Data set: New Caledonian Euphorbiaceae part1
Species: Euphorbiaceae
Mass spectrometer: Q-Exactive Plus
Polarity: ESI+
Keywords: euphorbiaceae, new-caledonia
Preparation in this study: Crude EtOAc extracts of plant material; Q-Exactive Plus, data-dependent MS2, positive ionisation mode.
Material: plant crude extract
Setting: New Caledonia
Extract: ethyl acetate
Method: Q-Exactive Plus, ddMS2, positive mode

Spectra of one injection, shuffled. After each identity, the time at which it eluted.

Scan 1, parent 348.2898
62.0607, 1.00 = C2H8NO+
81.0704, 0.08 = C6H9+
95.0859, 0.27 = C7H11+
107.0858, 0.05 = C8H11+
109.1014, 0.09 = C8H13+
121.1014, 0.14
123.1169, 0.05
135.1169, 0.21
149.1325, 0.30 = C11H17+
163.1481, 0.11 = C12H19+
175.1479, 0.04 = C13H19+
189.1639, 0.06 = C14H21+
245.2263, 0.24 = C18H29+
348.2899, 0.08 = C22H38NO2+ (precursor)
Annotation: Lipid: NAE 20:4 (C22H37NO2, [M+H]+). Observed at 359 s.

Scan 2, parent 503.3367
95.0859, 0.87 = C7H11+
107.0857, 0.92 = C8H11+
109.1015, 0.67 = C8H13+
121.1013, 0.67
133.1010, 1.00
135.1168, 0.94
145.1011, 0.68 = C11H13+
147.1166, 0.66
159.1168, 0.81 = C12H15+
161.1323, 0.60 = C12H17+
163.1479, 0.95 = C12H19+
173.1326, 0.64 = C13H17+
175.1482, 0.61 = C13H19+
201.1637, 0.86 = C15H21+
Annotation: [M+H]+ of C30H46O6. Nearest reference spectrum ilexgeninA, C12CCC3(C)C(CC=C4C5C(C(=O)O)(CCC(C)C5(C)O)CCC43C)C1(C)CCC(O)C2(C)C(=O)O; the fit is partial, so an isomer is as likely. Compound class: Prenol lipids. Observed at 232 s.

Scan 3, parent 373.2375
139.0213, 0.06
165.0546, 1.00 = C9H9O3+
166.0578, 0.11
195.0838, 0.11
Annotation: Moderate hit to LL-Z1272.Episilon, CC(=CCc1c(O)cc(C)c(C=O)c1O)CCC1(C)C(C)CCC(=O)C1C; C23H32O4 as [M+H]+. The formula is firmer than the structure. Compound class: Organic oxygen compounds > Organooxygen compounds. Observed at 384 s.

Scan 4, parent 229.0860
131.0492, 0.50 = C9H7O+ loss of C5H6O2
132.0526, 0.04
141.0699, 0.14 = C11H9+ loss of C3H4O3
155.0490, 0.04 = C11H7O+ loss of C3H6O2
169.0646, 0.11 = C12H9O+ loss of C2H4O2
173.0962, 0.05 = C12H13O+ loss of C2O2
179.0488, 0.06 = C13H7O+ loss of CH6O2
183.0804, 0.11 = C13H11O+ loss of CH2O2
186.0673, 0.15 = C12H10O2+•
197.0595, 0.06 = C13H9O2+ loss of CH4O
201.0909, 0.54 = C13H13O2+ loss of CO
202.0943, 0.07
211.0753, 0.06 = C14H11O2+ loss of H2O
229.0859, 1.00 = C14H13O3+ (precursor)
Annotation: Desmethoxyyangonin, C14H12O3, [M+H]+, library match (level 2). SMILES COc1cc(C=Cc2ccccc2)oc(=O)c1 Regioisomers cannot be ruled out by MS2. Observed at 253 s.

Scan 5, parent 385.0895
229.0525, 0.05
267.0676, 0.10
285.0781, 0.06
294.0497, 0.25 = C15H11NaO5+•
325.0681, 1.00 = C16H14NaO6+ loss of C2H4O2
326.0709, 0.13
353.0635, 0.04 = C17H14NaO7+ loss of CH4O
385.0896, 0.24 = C18H18NaO8+ (precursor)
Annotation: Level 3: C18H18O8 | [M+Na]+ | methyl asterrate or isomer | COC(=O)c1cc(O)cc(OC)c1Oc1cc(C)cc(O)c1C(=O)OC. Belongs to Benzene and substituted derivatives. Observed at 232 s.

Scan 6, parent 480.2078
71.0497, 0.61 = C4H7O+
83.0497, 0.06 = C5H7O+
85.0288, 1.00 = C4H5O2+
111.0444, 0.05 = C6H7O2+
129.0547, 0.25 = C6H9O3+
147.0652, 0.06 = C6H11O4+
155.0705, 0.28 = C8H11O3+
Annotation: Tentative: Hexopyranoside, 3,4-dimethoxyphenyl 6-O-(6-deoxy-alpha-L-mannopyranosyl)- (C20H30O12, [M+NH4]+), COc1ccc(OC2OC(COC3OC(C)C(O)C(O)C3O)C(O)C(O)C2O)cc1OC, or a close isomer. (Organooxygen compounds). Observed at 82 s.

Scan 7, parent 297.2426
57.0706, 0.44 = C4H9+
67.0549, 0.61 = C5H7+
69.0705, 0.42 = C5H9+
71.0861, 0.34 = C5H11+
81.0704, 0.91 = C6H9+
83.0861, 0.39 = C6H11+
93.0703, 0.30 = C7H9+
95.0859, 0.82 = C7H11+
97.1016, 0.38 = C7H13+
107.0858, 0.28 = C8H11+
109.1015, 0.49 = C8H13+
121.1012, 0.30
135.1170, 0.32
183.1380, 1.00 = C11H19O2+
Annotation: Ion C18H33O3+; neutral C18H32O3, RDBE 3; structure open. Observed at 376 s.
